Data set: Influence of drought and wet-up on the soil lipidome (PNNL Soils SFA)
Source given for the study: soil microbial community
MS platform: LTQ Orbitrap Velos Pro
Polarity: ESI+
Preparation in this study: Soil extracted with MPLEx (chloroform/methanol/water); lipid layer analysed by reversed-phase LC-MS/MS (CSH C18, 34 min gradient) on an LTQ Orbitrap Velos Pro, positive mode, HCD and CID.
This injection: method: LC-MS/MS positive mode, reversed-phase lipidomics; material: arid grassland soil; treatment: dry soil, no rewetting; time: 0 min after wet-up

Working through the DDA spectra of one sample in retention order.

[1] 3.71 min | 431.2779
(273.1478, 41)
(311.1998, 36)
(329.2105, 62)
(339.1948, 54)
(353.2107, 60)
(357.2054, 173)
(377.2466, 40) C26H33O2+ loss of 3 H2O
(395.2575, 999) C26H35O3+ loss of 2 H2O
(413.2676, 508) C26H37O4+ loss of H2O
(431.2785, 347) C26H39O5+ precursor
Annotation: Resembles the [M+H]+ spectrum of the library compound (CC1CC2OC3(OC2C(C)(C)O)C1C1(C)CCC24CC25CCC(O)C(C)(C)C5CC=C4C1(C)C3O, m/z 487.3418); the precursor differs by -C4H8. 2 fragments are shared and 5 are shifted. That gives C26H38O5 ([M+H]+). Treat the relationship as a lead only.

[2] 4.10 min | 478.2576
(120.0805, 361) C8H10N+
(172.0754, 218) C11H10NO+
(240.1376, 233) C16H18NO+
(252.1375, 199) C17H18NO+
(278.1531, 195) C19H20NO+
(414.2422, 285) C28H32NO2+ loss of CH2O2 + H2O
(432.2526, 198) C28H34NO3+ loss of CH2O2
(442.2365, 662) C29H32NO3+ loss of 2 H2O
(460.2476, 999) C29H34NO4+ loss of H2O
(478.2574, 719) C29H36NO5+ precursor
Annotation: The ion is C29H36NO5+. Confidence 1.00.

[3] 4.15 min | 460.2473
(120.0805, 113) C8H10N+
(172.0756, 47) C11H10NO+
(264.1376, 57) C18H18NO+
(278.1531, 50) C19H20NO+
(396.2310, 42) C28H30NO+ loss of CH2O2 + H2O
(414.2420, 107) C28H32NO2+ loss of CH2O2
(424.2251, 53) C29H30NO2+ loss of 2 H2O
(432.2526, 50) C28H34NO3+ loss of CO
(442.2355, 312) C29H32NO3+ loss of H2O
(460.2462, 999) C29H34NO4+ precursor
Annotation: The ion is C29H34NO4+. Confidence 1.00. Co-elutes with 2, which gives this ion as a fragment: possibly formed in the source.

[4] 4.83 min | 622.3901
(110.0708, 999) C5H8N3+
(225.0977, 811) C9H13N4O3+
(237.1339, 337) C11H17N4O2+
(324.1659, 419) C14H22N5O4+
(407.2024, 504) C18H27N6O5+
(422.2745, 295) C21H36N5O4+
(425.2133, 340) C18H29N6O6+
(495.3277, 348)
(604.3798, 286) C30H50N7O6+ loss of H2O
(622.3906, 730) C30H52N7O7+ precursor
Annotation: Likely formula C30H51N7O7 ([M+H]+, ion C30H52N7O7+). Likely class: Carboxylic acids and derivatives. Confidence 0.92.

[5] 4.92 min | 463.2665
(113.0592, 261) C6H9O2+
(247.1324, 215) C15H19O3+
(265.1428, 215) C15H21O4+
(307.1525, 253) C17H23O5+
(315.1946, 404) C20H27O3+
(343.1893, 225) C21H27O4+
(359.1841, 244) C21H27O5+
(427.2471, 315) C26H35O5+ loss of 2 H2O
(445.2572, 456) C26H37O6+ loss of H2O
(463.2678, 999) C26H39O7+ precursor
Annotation: The ion is C26H39O7+. Confidence 0.92.

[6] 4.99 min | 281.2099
(95.0850, 343) C7H11+
(113.0593, 999) C6H9O2+
(123.0800, 162) C8H11O+
(151.1478, 120) C11H19+
(177.1270, 278) C12H17O+
(193.1582, 410) C13H21O+ loss of C4H8O2
(195.1374, 272) C12H19O2+ loss of C5H10O
(207.1373, 346) C13H19O2+ loss of C4H10O
(263.1999, 177) C17H27O2+ loss of H2O
(281.2082, 309) C17H29O3+ precursor
Annotation: The ion is C17H29O3+. Confidence 0.98.

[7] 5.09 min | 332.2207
(170.0811, 16)
(208.0964, 999) C11H14NO3+
(211.2048, 15)
(246.1483, 21)
(262.1433, 22)
(264.1588, 272) C15H22NO3+ loss of C5H8
(276.1587, 110) C16H22NO3+ loss of C4H8
(304.2273, 15)
(314.2102, 39)
(332.2208, 192) C20H30NO3+ precursor
Annotation: The ion is C20H30NO3+. Confidence 0.99.

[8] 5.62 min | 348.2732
(103.0385, 616) C4H7O3+
(104.0701, 71) C4H10NO2+
(126.0910, 10)
(176.0913, 12)
(180.0862, 45) C6H14NO5+
(224.2366, 8)
(242.2475, 20)
(300.2527, 102) C17H34NO3+ loss of CH4O2
(330.1201, 14)
(348.2735, 999) C18H38NO5+ precursor
Annotation: Tentative composition C18H38NO5+. Confidence 0.50.

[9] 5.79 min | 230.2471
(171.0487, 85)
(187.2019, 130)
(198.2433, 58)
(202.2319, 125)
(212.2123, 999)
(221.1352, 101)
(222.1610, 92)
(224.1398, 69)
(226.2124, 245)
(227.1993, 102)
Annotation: The ion is C14H32NO+. Confidence 0.95.

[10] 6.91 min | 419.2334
(95.0848, 13)
(109.1010, 12)
(129.0906, 36)
(251.0460, 334) C12H12O4P+
(274.2235, 12)
(290.2673, 11)
(294.1404, 11)
(295.1431, 18)
(307.1085, 999) C16H20O4P+
(363.1712, 858) C20H28O4P+ loss of C4H8
Annotation: Likely formula C24H35O4P ([M+H]+, ion C24H36O4P+). Likely class: Organic phosphoric acids and derivatives. Confidence 0.96.

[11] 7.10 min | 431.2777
(217.0854, 95) C13H13O3+
(223.0962, 26) C12H15O4+
(235.0960, 133) C13H15O4+
(239.0909, 42)
(273.1479, 81) C17H21O3+
(289.1427, 102) C17H21O4+
(291.1583, 96)
(307.1534, 999) C17H23O5+
(413.2666, 33)
(431.2782, 111) C26H39O5+ precursor
Annotation: Level 3: related to the [M+H]+ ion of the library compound, CCC(C)C(=O)C1C(=O)C(C)=C2OC(C(C)(O)CCC=C(C)C)CC2(CC=C(C)C)C1=O, with -CH2 (-14.0157 Da). (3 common, 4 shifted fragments) Formula C26H38O5, [M+H]+. The formula is firmer than the structure.

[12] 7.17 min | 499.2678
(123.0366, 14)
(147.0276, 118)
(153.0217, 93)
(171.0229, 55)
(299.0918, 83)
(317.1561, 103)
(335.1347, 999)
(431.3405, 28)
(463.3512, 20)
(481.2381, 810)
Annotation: Not annotated.

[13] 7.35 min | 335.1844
(99.0436, 350) C5H7O2+
(107.0851, 39)
(111.0801, 286) C7H11O+
(123.0801, 44) C8H11O+
(125.0957, 45) C8H13O+
(147.0801, 999) C10H11O+
(153.0907, 199) C9H13O2+
(165.0907, 93) C10H13O2+
(171.1012, 133) C9H15O3+
(335.1844, 237) C19H27O5+ precursor
Annotation: Tentative composition C19H27O5+. Confidence 0.52.

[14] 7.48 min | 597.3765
(289.1424, 316) C17H21O4+
(307.1532, 368) C17H23O5+
(371.1846, 239) C22H27O5+
(405.1895, 341) C22H29O7+
(425.2308, 182) C26H33O5+
(443.2414, 327) C26H35O6+
(511.3061, 307) C31H43O6+ loss of C5H10O
(529.3163, 295) C31H45O7+ loss of C5H8
(579.3684, 281) C36H51O6+ loss of H2O
(597.3768, 999) C36H53O7+ precursor
Annotation: Likely formula C36H52O7 ([M+H]+, ion C36H53O7+). Likely class: Prenol lipids. Confidence 0.73.

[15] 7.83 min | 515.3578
(114.1273, 442) C7H16N+
(120.0804, 577) C8H10N+
(199.1801, 342) C11H23N2O+
(227.1750, 556) C12H23N2O2+
(227.2113, 407) C13H27N2O+
(233.1643, 523) C14H21N2O+
(255.2062, 678) C14H27N2O2+
(261.1591, 684) C15H21N2O2+
(261.1954, 931) C16H25N2O+
(289.1904, 999) C17H25N2O2+
Annotation: Likely formula C29H46N4O4 ([M+H]+, ion C29H47N4O4+). Likely class: Carboxylic acids and derivatives. Confidence 0.94.

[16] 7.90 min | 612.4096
(125.0593, 18)
(135.1165, 12)
(143.0699, 74) C7H11O3+
(163.1113, 51) C11H15O+
(181.1218, 146) C11H17O2+
(197.1171, 21)
(199.1322, 999) C11H19O3+
(379.2472, 20)
(397.2573, 162) C22H37O6+
(595.3830, 12)
Annotation: Likely formula C33H54O9 ([M+NH4]+, ion C33H58NO9+). Likely class: Macrolides and analogues. Confidence 0.97.
Candidates for C33H54O9 [M+NH4]+, with the chance of each: 0.16 CCC1CC2CCC(O2)C(C)C(=O)OC(CC)CC2CCC(O2)C(C)C(=O)OC(CC)CC2CCC(O2)C(C)C(=O)O1 (in silico); 0.84 not listed

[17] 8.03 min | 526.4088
(109.1008, 10)
(149.1321, 9)
(151.1478, 14) C11H19+
(167.1064, 10)
(195.1375, 290) C12H19O2+
(281.1740, 154) C16H25O4+
(358.2217, 29) C18H32NO6+
(470.1199, 19)
(478.3889, 20) C29H52NO4+ loss of CH4O2
(526.4086, 999) C30H56NO6+ precursor
Annotation: Tentative composition C30H56NO6+. Confidence 0.66.

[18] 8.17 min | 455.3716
(95.0850, 167) C7H11+
(109.1008, 153) C8H13+
(135.1166, 136) C10H15+
(335.3302, 174) C23H43O+
(345.3146, 192) C24H41O+
(363.3250, 441) C24H43O2+ loss of C3H8O3
(381.3358, 195) C24H45O3+ loss of C3H6O2
(399.3459, 130) C24H47O4+ loss of C3H4O
(437.3631, 125) C27H49O4+ loss of H2O
(455.3728, 999) C27H51O5+ precursor
Annotation: Tentative composition C27H51O5+. Confidence 0.86.

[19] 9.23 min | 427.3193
(95.0850, 103) C7H11+
(109.1008, 103) C8H13+
(135.1164, 116) C10H15+
(149.1320, 91) C11H17+
(301.1793, 107) C19H25O3+
(357.2066, 108)
(371.1849, 139)
(409.2351, 106)
(409.3093, 307) C28H41O2+ loss of H2O
(427.3179, 999) C28H43O3+ precursor
Annotation: The ion is C28H43O3+. Confidence 0.97.

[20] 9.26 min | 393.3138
(95.0850, 88) C7H11+
(109.1008, 82) C8H13+
(227.1426, 130) C16H19O+
(239.1428, 67) C17H19O+
(249.1632, 101) C19H21+
(267.1738, 166) C19H23O+
(291.2101, 91) C22H27+
(305.2259, 103) C23H29+ loss of C5H12O
(375.3031, 638) C28H39+ loss of H2O
(393.3143, 999) C28H41O+ precursor
Annotation: The ion is C28H41O+. Confidence 1.00.

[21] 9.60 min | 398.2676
(200.0702, 252) C12H10NO2+
(214.0860, 7)
(240.1016, 8)
(380.2579, 351) C25H34NO2+ loss of H2O
(398.2682, 999) C25H36NO3+ precursor
Annotation: Likely formula C25H35NO3 ([M+H]+, ion C25H36NO3+). Confidence 0.98.

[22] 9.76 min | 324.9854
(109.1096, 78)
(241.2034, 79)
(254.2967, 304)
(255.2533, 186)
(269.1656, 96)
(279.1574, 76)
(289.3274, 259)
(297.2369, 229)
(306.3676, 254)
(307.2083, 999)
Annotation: No confident match or formula.

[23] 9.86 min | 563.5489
(95.0852, 52) C7H11+
(97.1005, 91) C7H13+
(109.1009, 72) C8H13+
(111.1163, 94) C8H15+
(128.1070, 60) C7H14NO+
(149.1324, 85) C11H17+
(163.1478, 66) C12H19+
(247.2416, 319) C18H31+
(265.2520, 315) C18H33O+
(282.2784, 999) C18H36NO+
Annotation: The ion is C36H71N2O2+. Likely class: Fatty Acyls. Confidence 1.00.

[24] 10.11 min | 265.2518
(95.0850, 99) C7H11+
(97.1007, 111) C7H13+
(109.1008, 83) C8H13+
(111.1164, 72) C8H15+
(121.1008, 62) C9H13+
(123.1165, 46) C9H15+
(135.1165, 89) C10H15+
(149.1322, 70) C11H17+
(247.2415, 222) C18H31+ loss of H2O
(265.2518, 999) C18H33O+ precursor
Annotation: The ion is C18H33O+. Likely class: Fatty Acyls. Confidence 1.00.

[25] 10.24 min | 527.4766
(210.1848, 26) C13H24NO+
(228.1952, 20) C13H26NO2+
(229.2269, 27) C13H29N2O+
(271.2374, 489) C15H31N2O2+
(282.2784, 57) C18H36NO+
(300.2889, 152) C18H38NO2+
(318.2994, 64) C18H40NO3+
(491.4560, 50) C31H59N2O2+ loss of 2 H2O
(509.4672, 160) C31H61N2O3+ loss of H2O
(527.4771, 999) C31H63N2O4+ precursor
Annotation: Likely formula C31H62N2O4 ([M+H]+, ion C31H63N2O4+). Confidence 0.76.

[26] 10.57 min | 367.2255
(95.0849, 24)
(109.1008, 30)
(227.1061, 39)
(255.1012, 40) C16H15O3+
(283.1686, 120) C19H23O2+ loss of C5H8O
(285.1476, 49) C18H21O3+ loss of C6H10
(311.1636, 235) C20H23O3+ loss of C4H8
(339.2309, 999) C23H31O2+ loss of CO
(349.2163, 33)
(367.2264, 647) C24H31O3+ precursor
Annotation: The ion is C24H31O3+. Confidence 0.99.

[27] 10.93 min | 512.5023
(95.0850, 999) C7H11+
(97.1007, 776) C7H13+
(109.1007, 820) C8H13+
(111.1163, 520) C8H15+
(123.1164, 737) C9H15+
(137.1322, 300) C10H17+
(476.4890, 211)
(494.4412, 284)
(494.5014, 233)
(512.5045, 504) C32H66NO3+ precursor
Annotation: Likely formula C32H65NO3 ([M+H]+, ion C32H66NO3+). Confidence 0.92.

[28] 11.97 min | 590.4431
(95.0850, 70) C7H11+
(109.1008, 63) C8H13+
(124.0059, 131) C2H6NO3S+
(177.0542, 119) C10H9O3+
(268.2630, 83) C17H34NO+
(334.2404, 999) C17H36NO3S+
(350.2353, 162) C17H36NO4S+
(352.2507, 424) C17H38NO4S+
(554.4220, 67) C32H60NO4S+ loss of 2 H2O
(572.4329, 581) C32H62NO5S+ loss of H2O
Annotation: Likely formula C32H63NO6S ([M+H]+, ion C32H64NO6S+). Likely class: Fatty Acyls. Confidence 0.91.
Candidates for C32H63NO6S [M+H]+, with the chance of each: 0.19 CC(C)CCCCCCCCCCCC(O)C(CS(=O)(=O)O)NC(=O)C(=O)CCCCCCCCCCC(C)C; 0.09 CCCCCC=CCCCCCCC(O)C(=O)NC(CS(=O)(=O)O)C(O)CCCCCCCCCCCCCC; 0.72 not listed

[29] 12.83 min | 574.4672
(137.0594, 182) C8H9O2+
(142.0859, 176) C7H12NO2+
(154.0859, 583) C8H12NO2+
(172.0964, 471) C8H14NO3+
(190.1069, 309) C8H16NO4+
(334.2404, 503)
(352.2506, 330)
(520.4348, 113) C32H58NO4+ loss of 3 H2O
(538.4456, 659) C32H60NO5+ loss of 2 H2O
(556.4554, 999) C32H62NO6+ loss of H2O
Annotation: Tentative composition C32H64NO7+. Confidence 0.54.

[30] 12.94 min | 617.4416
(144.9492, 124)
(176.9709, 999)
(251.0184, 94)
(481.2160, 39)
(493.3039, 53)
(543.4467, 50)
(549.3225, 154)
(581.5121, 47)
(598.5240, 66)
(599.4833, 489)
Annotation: Not annotated.

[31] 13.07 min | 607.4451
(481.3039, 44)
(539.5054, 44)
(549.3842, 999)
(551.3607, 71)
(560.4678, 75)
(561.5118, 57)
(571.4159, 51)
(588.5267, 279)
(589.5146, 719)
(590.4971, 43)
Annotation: Unassigned.

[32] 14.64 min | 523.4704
(95.0851, 689) C7H11+
(97.1007, 267) C7H13+
(109.1008, 515) C8H13+
(111.1165, 242) C8H15+
(123.1165, 360) C9H15+
(125.1322, 94) C9H17+
(137.1322, 244) C10H17+
(151.1478, 115) C11H19+
(207.2103, 88) C15H27+
(523.4719, 999) C33H63O4+ precursor
Annotation: The ion is C33H63O4+. Likely class: Glycerolipids. Confidence 0.96.

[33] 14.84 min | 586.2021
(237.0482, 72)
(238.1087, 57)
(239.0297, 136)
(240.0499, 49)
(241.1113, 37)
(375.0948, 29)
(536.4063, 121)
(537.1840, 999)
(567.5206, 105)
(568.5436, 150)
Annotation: Not annotated.

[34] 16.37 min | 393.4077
(95.0850, 896) C7H11+
(97.1006, 608) C7H13+
(109.1008, 999) C8H13+
(111.1164, 398) C8H15+
(123.1165, 567) C9H15+
(125.1321, 141) C9H17+
(137.1322, 289) C10H17+
(151.1478, 186) C11H19+
(375.3970, 537) C27H51+ loss of H2O
(393.4034, 537) C27H53O+ precursor
Annotation: Likely formula C27H52O ([M+H]+, ion C27H53O+). Confidence 0.83.
Candidates for C27H52O [M+H]+, with the chance of each: 0.09 heptacos-18-en-2-one, CCCCCCCCC=CCCCCCCCCCCCCCCCC(C)=O; 0.04 CCCCCCCCC=CCCCCCCCCCCCC(=O)CCCCC (in silico); 0.03 heptacos-18-en-10-one, CCCCCCCCC=CCCCCCCCC(=O)CCCCCCCCC; 0.03 CCCCCCCCC=CCCCCCCCCCCCCCC(=O)CCC (in silico); 0.81 not listed

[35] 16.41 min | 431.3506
(151.0751, 122) C9H11O2+
(165.0908, 78) C10H13O2+
(167.0699, 999) C9H11O3+
(179.0699, 68) C10H11O3+
(193.0854, 142) C11H13O3+
(203.1063, 74) C13H15O2+
(207.1012, 204) C12H15O3+
(221.1168, 121) C13H17O3+
(413.3409, 77) C28H45O2+ loss of H2O
(431.3506, 440) C28H47O3+ precursor
Annotation: The ion is C28H47O3+. Confidence 0.99.

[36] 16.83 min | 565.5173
(95.0850, 734) C7H11+
(97.1006, 315) C7H13+
(109.1007, 661) C8H13+
(123.1164, 474) C9H15+
(135.1165, 310) C10H15+
(137.1322, 282) C10H17+
(149.1322, 227) C11H17+
(511.4862, 422) C36H63O+ loss of 3 H2O
(529.4969, 999) C36H65O2+ loss of 2 H2O
(565.5215, 224) C36H69O4+ precursor
Annotation: The ion is C36H69O4+. Likely class: Fatty Acyls. Confidence 1.00.

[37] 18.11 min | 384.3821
(95.0850, 87) C7H11+
(97.1007, 232) C7H13+
(111.1164, 152) C8H15+
(114.0910, 75) C6H12NO+
(135.1165, 95) C10H15+
(149.1321, 84) C11H17+
(331.3347, 107) C24H43+ loss of 2 H2O + NH3
(349.3459, 89) C24H45O+ loss of H2O + NH3
(366.3728, 331) C24H48NO+ loss of H2O
(384.3844, 999) C24H50NO2+ precursor
Annotation: The ion is C24H50NO2+. Confidence 0.99.

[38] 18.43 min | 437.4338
(95.0851, 120) C7H11+
(97.1007, 125) C7H13+
(109.1008, 122) C8H13+
(111.1164, 77) C8H15+
(123.1165, 68) C9H15+
(125.1321, 21) C9H17+
(137.1322, 36) C10H17+
(151.1477, 21) C11H19+
(401.4133, 22) C29H53+ loss of 2 H2O
(437.4345, 999) C29H57O2+ precursor
Annotation: The ion is C29H57O2+. Confidence 0.96.
